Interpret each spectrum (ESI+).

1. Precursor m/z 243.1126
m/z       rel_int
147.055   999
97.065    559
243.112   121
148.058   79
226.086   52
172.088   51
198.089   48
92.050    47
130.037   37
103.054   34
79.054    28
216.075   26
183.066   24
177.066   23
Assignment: Composition C14H15N2O2+; not identified further. Estimated probability 0.99. Observed at 5.3 min.
Peak formulas, by exact mass: 92.050: C6H6N+; 97.065: C6H9O+; 147.055: C8H7N2O+ (loss of C6H8O); 226.086: C14H12NO2+ (loss of NH3); 243.112: precursor

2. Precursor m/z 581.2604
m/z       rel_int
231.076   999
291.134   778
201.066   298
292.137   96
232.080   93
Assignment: Unknown. Observed at 5.4 min.

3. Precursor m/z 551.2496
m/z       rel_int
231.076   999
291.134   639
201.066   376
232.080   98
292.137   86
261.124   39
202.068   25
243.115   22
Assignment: Unknown. Observed at 5.4 min.

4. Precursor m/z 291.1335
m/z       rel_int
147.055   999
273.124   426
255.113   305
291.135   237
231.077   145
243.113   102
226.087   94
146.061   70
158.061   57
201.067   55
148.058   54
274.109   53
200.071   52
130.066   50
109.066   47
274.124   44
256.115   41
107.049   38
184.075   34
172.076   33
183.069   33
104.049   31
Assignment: Composition C15H19N2O4+; not identified further. Estimated probability 1.00. Observed at 5.5 min.
Peak formulas, by exact mass: 130.066: C9H8N+; 147.055: C8H7N2O+; 158.061: C10H8NO+; 200.071: C12H10NO2+ (loss of C3H9NO2); 226.087: C14H12NO2+ (loss of CH7NO2); 231.077: C12H11N2O3+ (loss of C3H8O); 243.113: C14H15N2O2+ (loss of CH4O2); 255.113: C15H15N2O2+ (loss of 2 H2O); 273.124: C15H17N2O3+ (loss of H2O); 274.109: C15H16NO4+ (loss of NH3); 291.135: precursor

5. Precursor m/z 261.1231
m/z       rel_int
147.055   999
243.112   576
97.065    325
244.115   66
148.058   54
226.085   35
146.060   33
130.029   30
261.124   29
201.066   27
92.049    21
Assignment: Composition C14H17N2O3+; not identified further. Likely class: Diazanaphthalenes. Estimated probability 1.00. Observed at 5.5 min.
Peak formulas, by exact mass: 97.065: C6H9O+; 147.055: C8H7N2O+; 243.112: C14H15N2O2+ (loss of H2O); 261.124: precursor

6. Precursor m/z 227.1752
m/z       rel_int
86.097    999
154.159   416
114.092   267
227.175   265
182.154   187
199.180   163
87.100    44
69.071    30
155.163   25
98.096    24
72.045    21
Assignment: Composition C12H23N2O2+; not identified further. Likely class: Carboxylic acids and derivatives. Estimated probability 1.00. Observed at 5.9 min.
Peak formulas, by exact mass: 86.097: C5H12N+; 114.092: C6H12NO+; 154.159: C10H20N+ (loss of C2H3NO2); 182.154: C11H20NO+ (loss of CH3NO); 199.180: C11H23N2O+ (loss of CO); 227.175: precursor

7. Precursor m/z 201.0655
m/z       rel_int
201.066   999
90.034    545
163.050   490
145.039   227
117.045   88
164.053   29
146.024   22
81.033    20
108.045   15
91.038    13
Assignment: Composition C11H9N2O2+; not identified further. Estimated probability 0.99. Observed at 6.0 min.
Peak formulas, by exact mass: 90.034: C6H4N+; 117.045: C7H5N2+ (loss of C4H4O2); 145.039: C8H5N2O+ (loss of C3H4O); 163.050: C8H7N2O2+ (loss of C3H2); 201.066: precursor

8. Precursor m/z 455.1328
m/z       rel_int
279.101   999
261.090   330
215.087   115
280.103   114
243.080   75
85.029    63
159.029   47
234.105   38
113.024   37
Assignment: Ion C24H23O9+, likely [M+H]+ of C24H22O9; structure open. Likely class: Benzene and substituted derivatives. Estimated probability 0.98. Observed at 6.3 min.
Peak formulas, by exact mass: 85.029: C4H5O2+; 159.029: C6H7O5+; 215.087: C17H11+; 243.080: C18H11O+; 261.090: C18H13O2+; 279.101: C18H15O3+
Chance of each structure for C24H22O9 [M+H]+: Echoside C, O=C(O)C1OC(Oc2c(-c3ccccc3)cc(O)c(-c3ccccc3)c2O)C(O)C(O)C1O: 8%; O=C(O)C1OC(Oc2cc(-c3ccccc3)c(O)c(O)c2-c2ccccc2)C(O)C(O)C1O: 4%; none of these: 88%

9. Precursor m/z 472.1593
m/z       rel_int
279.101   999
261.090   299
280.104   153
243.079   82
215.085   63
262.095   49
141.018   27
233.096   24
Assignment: Putatively Echoside C (C24H22O9, [M+NH4]+): O=C(O)C1OC(Oc2c(-c3ccccc3)cc(O)c(-c3ccccc3)c2O)C(O)C(O)C1O A positional isomer or stereoisomer could give the same spectrum. (Benzene and substituted derivatives). Observed at 6.3 min.
Peak formulas, by exact mass: 141.018: C6H5O4+; 215.085: C17H11+; 233.096: C17H13O+; 261.090: C18H13O2+; 279.101: C18H15O3+

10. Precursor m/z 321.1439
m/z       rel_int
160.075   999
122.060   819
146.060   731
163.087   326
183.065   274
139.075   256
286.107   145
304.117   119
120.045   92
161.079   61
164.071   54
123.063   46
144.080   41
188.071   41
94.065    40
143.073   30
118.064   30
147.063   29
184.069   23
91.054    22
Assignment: Tentative composition C16H21N2O5+. Estimated probability 0.82. Observed at 6.4 min.
Peak formulas, by exact mass: 120.045: C7H6NO+; 122.060: C7H8NO+; 139.075: C8H11O2+; 144.080: C10H10N+; 146.060: C9H8NO+; 160.075: C10H10NO+; 163.087: C9H11N2O+; 164.071: C9H10NO2+; 183.065: C9H11O4+; 188.071: C11H10NO2+; 286.107: C16H16NO4+ (loss of H2O + NH3); 304.117: C16H18NO5+ (loss of NH3)

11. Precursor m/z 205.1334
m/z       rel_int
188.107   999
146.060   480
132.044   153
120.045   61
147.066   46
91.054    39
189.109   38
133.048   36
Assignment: Composition C12H17N2O+; not identified further. Estimated probability 0.98. Observed at 6.6 min.
Peak formulas, by exact mass: 120.045: C7H6NO+ (loss of C5H11N); 132.044: C8H6NO+ (loss of C4H11N); 146.060: C9H8NO+ (loss of C3H9N); 188.107: C12H14NO+ (loss of NH3)
Chance of each structure for C12H16N2O [M+H]+: 2-(2-methylpropyl)-2,3-dihydro-1H-quinazolin-4-one, CC(C)CC1NC(=O)c2ccccc2N1: 43%; none of these: 57%

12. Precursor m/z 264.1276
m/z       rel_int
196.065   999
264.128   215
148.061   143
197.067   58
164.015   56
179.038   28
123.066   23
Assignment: Ion C12H18N5S+, likely [M+H]+ of C12H17N5S; structure open. Likely class: Imidazopyrimidines. Estimated probability 0.99. Observed at 6.7 min.
Peak formulas, by exact mass: 148.061: C6H6N5+; 196.065: C7H10N5S+ (loss of C5H8); 264.128: precursor
Chance of each structure for C12H17N5S [M+H]+: CSc1nc(NCC=C(C)C)c2ncn(C)c2n1: 48%; CSc1nc(NCC=C(C)C)c2c(ncn2C)n1: 5%; CSc1nc(NCC=C(C)C)c2n[nH]c(C)c2n1: 3%; CSc1nc(NCC=C(C)C)c2[nH]c(C)nc2n1 (in silico): 3%; none of these: 41%

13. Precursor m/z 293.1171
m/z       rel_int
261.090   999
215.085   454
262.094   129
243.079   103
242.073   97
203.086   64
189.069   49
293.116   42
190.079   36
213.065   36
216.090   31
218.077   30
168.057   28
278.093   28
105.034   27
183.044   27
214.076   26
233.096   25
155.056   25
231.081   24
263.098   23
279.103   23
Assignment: Composition C19H17O3+; not identified further. Likely class: Benzene and substituted derivatives. Estimated probability 1.00. Observed at 6.8 min.
Peak formulas, by exact mass: 189.069: C15H9+; 203.086: C16H11+ (loss of C3H6O3); 215.085: C17H11+ (loss of C2H6O3); 261.090: C18H13O2+ (loss of CH4O); 293.116: precursor

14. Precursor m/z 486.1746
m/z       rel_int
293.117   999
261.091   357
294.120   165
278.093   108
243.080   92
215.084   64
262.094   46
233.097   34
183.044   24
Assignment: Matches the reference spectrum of Echoside B. Formula C25H24O9, ion [M+NH4]+, structure COc1c(-c2ccccc2)cc(OC2OC(C(=O)O)C(O)C(O)C2O)c(-c2ccccc2)c1O. Regioisomers cannot be ruled out by MS2. (Benzenoids / Benzene and substituted derivatives). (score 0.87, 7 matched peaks). Observed at 6.8 min.
Peak formulas, by exact mass: 183.044: C12H7O2+; 233.097: C17H13O+; 243.080: C18H11O+; 261.091: C18H13O2+; 278.093: C18H14O3+•; 293.117: C19H17O3+

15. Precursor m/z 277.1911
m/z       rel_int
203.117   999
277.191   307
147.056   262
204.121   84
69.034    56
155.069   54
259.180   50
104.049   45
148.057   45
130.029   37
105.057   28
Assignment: Ion C16H25N2O2+, likely [M+H]+ of C16H24N2O2; structure open. Estimated probability 0.99. Observed at 6.9 min.
Peak formulas, by exact mass: 69.034: C4H5O+; 104.049: C7H6N+; 147.056: C8H7N2O+; 203.117: C12H15N2O+ (loss of C4H10O); 259.180: C16H23N2O+ (loss of H2O); 277.191: precursor
Chance of each structure for C16H24N2O2 [M+H]+: CCCCN(CCCC)C(=N)c1ccccc1C(=O)O (in silico): 14%; CCCCN(C=Nc1ccccc1C(=O)O)CCCC (in silico): 5%; 3,3-dibutoxyisoindol-1-amine, CCCCOC1(OCCCC)N=C(N)c2ccccc21: 4%; none of these: 77%

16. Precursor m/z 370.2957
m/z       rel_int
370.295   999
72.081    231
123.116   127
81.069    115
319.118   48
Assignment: Composition C21H40NO4+; not identified further. Estimated probability 1.00. Observed at 7.8 min.
Peak formulas, by exact mass: 72.081: C4H10N+; 81.069: C6H9+; 123.116: C9H15+; 370.295: precursor

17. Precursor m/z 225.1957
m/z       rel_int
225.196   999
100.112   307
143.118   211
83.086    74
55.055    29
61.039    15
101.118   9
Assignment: Best structure, with high confidence: Dicyclohexylurea, O=C(NC1CCCCC1)NC1CCCCC1 (C13H24N2O, [M+H]+). Likely class: Organic carbonic acids and derivatives. Estimated probability 0.98. Observed at 8.0 min.
Peak formulas, by exact mass: 55.055: C4H7+; 83.086: C6H11+; 100.112: C6H14N+; 143.118: C7H15N2O+ (loss of C6H10); 225.196: precursor
Chance of each structure for C13H24N2O [M+H]+: Dicyclohexylurea, O=C(NC1CCCCC1)NC1CCCCC1: 98%; none of these: 2%

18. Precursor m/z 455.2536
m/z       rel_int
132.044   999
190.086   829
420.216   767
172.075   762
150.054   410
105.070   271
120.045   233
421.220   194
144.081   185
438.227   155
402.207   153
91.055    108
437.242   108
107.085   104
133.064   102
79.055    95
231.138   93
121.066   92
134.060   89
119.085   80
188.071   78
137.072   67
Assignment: Composition C26H35N2O5+; not identified further. Estimated probability 0.93. Observed at 8.5 min.
Peak formulas, by exact mass: 79.055: C6H7+; 91.055: C7H7+; 105.070: C8H9+; 107.085: C8H11+; 119.085: C9H11+; 120.045: C7H6NO+; 121.066: C8H9O+; 132.044: C8H6NO+; 134.060: C8H8NO+; 137.072: C7H9N2O+; 144.081: C10H10N+; 150.054: C8H8NO2+; 172.075: C11H10NO+; 188.071: C11H10NO2+; 190.086: C11H12NO2+; 231.138: C15H19O2+; 402.207: C26H28NO3+ (loss of 2 H2O + NH3); 420.216: C26H30NO4+ (loss of H2O + NH3); 437.242: C26H33N2O4+ (loss of H2O); 438.227: C26H32NO5+ (loss of NH3)

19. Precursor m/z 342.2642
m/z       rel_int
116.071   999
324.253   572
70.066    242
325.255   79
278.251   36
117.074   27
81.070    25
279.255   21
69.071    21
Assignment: Composition C19H36NO4+; not identified further. Likely class: Carboxylic acids and derivatives. Estimated probability 1.00. Observed at 8.5 min.
Peak formulas, by exact mass: 70.066: C4H8N+; 116.071: C5H10NO2+; 324.253: C19H34NO3+ (loss of H2O)

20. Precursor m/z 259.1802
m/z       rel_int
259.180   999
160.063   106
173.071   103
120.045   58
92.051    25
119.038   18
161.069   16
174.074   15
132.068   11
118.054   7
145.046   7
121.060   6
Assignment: Ion C16H23N2O+, likely [M+H]+ of C16H22N2O; structure open. Estimated probability 0.97. Observed at 8.9 min.
Peak formulas, by exact mass: 120.045: C7H6NO+; 132.068: C8H8N2+•; 160.063: C9H8N2O+•; 173.071: C10H9N2O+ (loss of C6H14); 259.180: precursor
Chance of each structure for C16H22N2O [M+H]+: 2-octyl-3H-quinazolin-4-one, CCCCCCCCc1nc2ccccc2c(=O)[nH]1: 48%; CCCCCC(CC)c1nc(O)c2ccccc2n1 (in silico): 3%; none of these: 49%

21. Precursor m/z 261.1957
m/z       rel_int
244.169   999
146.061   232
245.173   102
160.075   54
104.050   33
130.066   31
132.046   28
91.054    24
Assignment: Composition C16H25N2O+; not identified further. Estimated probability 0.99. Observed at 9.1 min.
Peak formulas, by exact mass: 146.061: C9H8NO+; 244.169: C16H22NO+ (loss of NH3)

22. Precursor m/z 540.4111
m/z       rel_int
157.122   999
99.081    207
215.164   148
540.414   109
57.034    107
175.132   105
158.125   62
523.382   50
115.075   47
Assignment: Ion C27H58NO9+, likely [M+NH4]+ of C27H54O9; structure open. Likely class: Organooxygen compounds. Estimated probability 0.98. Observed at 9.3 min.
Peak formulas, by exact mass: 57.034: C3H5O+; 99.081: C6H11O+; 115.075: C6H11O2+; 157.122: C9H17O2+; 215.164: C12H23O3+; 523.382: C27H55O9+ (loss of NH3); 540.414: precursor
Chance of each structure for C27H54O9 [M+NH4]+: C=CCOCC(C)OCC(C)OCC(C)OCC(C)OCC(C)OCC(C)OCC(C)OCC(C)O (in silico): 14%; C=CCOC(C)COC(C)COC(C)COC(C)COC(C)COC(C)COC(C)COC(C)CO (in silico): 9%; none of these: 77%

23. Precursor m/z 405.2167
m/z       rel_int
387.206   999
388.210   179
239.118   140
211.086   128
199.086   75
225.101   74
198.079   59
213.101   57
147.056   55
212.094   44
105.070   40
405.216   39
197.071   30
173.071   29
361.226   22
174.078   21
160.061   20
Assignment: Ion C25H29N2O3+, likely [M+H]+ of C25H28N2O3; structure open. Likely class: Diazanaphthalenes. Estimated probability 0.97. Observed at 9.3 min.
Peak formulas, by exact mass: 147.056: C8H7N2O+; 199.086: C12H11N2O+; 211.086: C13H11N2O+; 213.101: C13H13N2O+; 239.118: C15H15N2O+; 387.206: C25H27N2O2+ (loss of H2O); 405.216: precursor

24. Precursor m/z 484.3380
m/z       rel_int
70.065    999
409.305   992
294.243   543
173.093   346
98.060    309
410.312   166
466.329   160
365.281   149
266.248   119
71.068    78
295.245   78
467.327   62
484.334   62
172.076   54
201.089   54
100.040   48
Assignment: Ion C25H46N3O6+, likely [M+H]+ of C25H45N3O6; structure open. Estimated probability 0.99. Observed at 9.5 min.
Peak formulas, by exact mass: 70.065: C4H8N+; 98.060: C5H8NO+; 100.040: C4H6NO2+; 172.076: C11H10NO+; 173.093: C7H13N2O3+; 266.248: C17H32NO+; 294.243: C18H32NO2+; 365.281: C21H37N2O3+; 409.305: C23H41N2O4+ (loss of C2H5NO2); 466.329: C25H44N3O5+ (loss of H2O); 484.334: precursor

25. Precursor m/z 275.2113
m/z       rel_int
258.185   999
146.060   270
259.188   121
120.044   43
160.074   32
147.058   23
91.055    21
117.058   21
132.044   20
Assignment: Ion C17H27N2O+, likely [M+H]+ of C17H26N2O; structure open. Estimated probability 0.84. Observed at 9.5 min.
Peak formulas, by exact mass: 120.044: C7H6NO+; 146.060: C9H8NO+; 258.185: C17H24NO+ (loss of NH3)
Chance of each structure for C17H26N2O [M+H]+: CCCCCCCCCC1NC(=O)c2ccccc2N1 (in silico): 6%; 2-nonan-3-yl-2,3-dihydro-1H-quinazolin-4-one, CCCCCCC(CC)C1NC(=O)c2ccccc2N1: 4%; CCCCCCCCC1(C)NC(=O)c2ccccc2N1 (in silico): 3%; none of these: 87%

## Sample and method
Sample origin: Streptomyces sp. BRA-346
MS platform: ESI-qQTOF Impact II
Preparation in this study: Cultures 7 days at 28 C, ethyl acetate extraction; 2 ul injected on BEH C18 column, water/acetonitrile gradient with formic acid; Bruker Impact II QqTOF, positive mode, data-dependent MS/MS.
Study design: Streptomyces sp. BRA-346 was grown in four culture media (A1, TSB, TSBY, ISP2) to compare secondary metabolite production. Ethyl acetate extracts were analysed by UPLC-MS/MS, with medium-only controls and DMSO blanks. A1 was grown in two independent batches (C3 and C5).
Run details: method: positive mode UPLC-MS/MS; medium: TSBY; extract: ethyl acetate crude extract
Data set: Streptomyces sp. BRA-346 CultureMediaVariation
Repository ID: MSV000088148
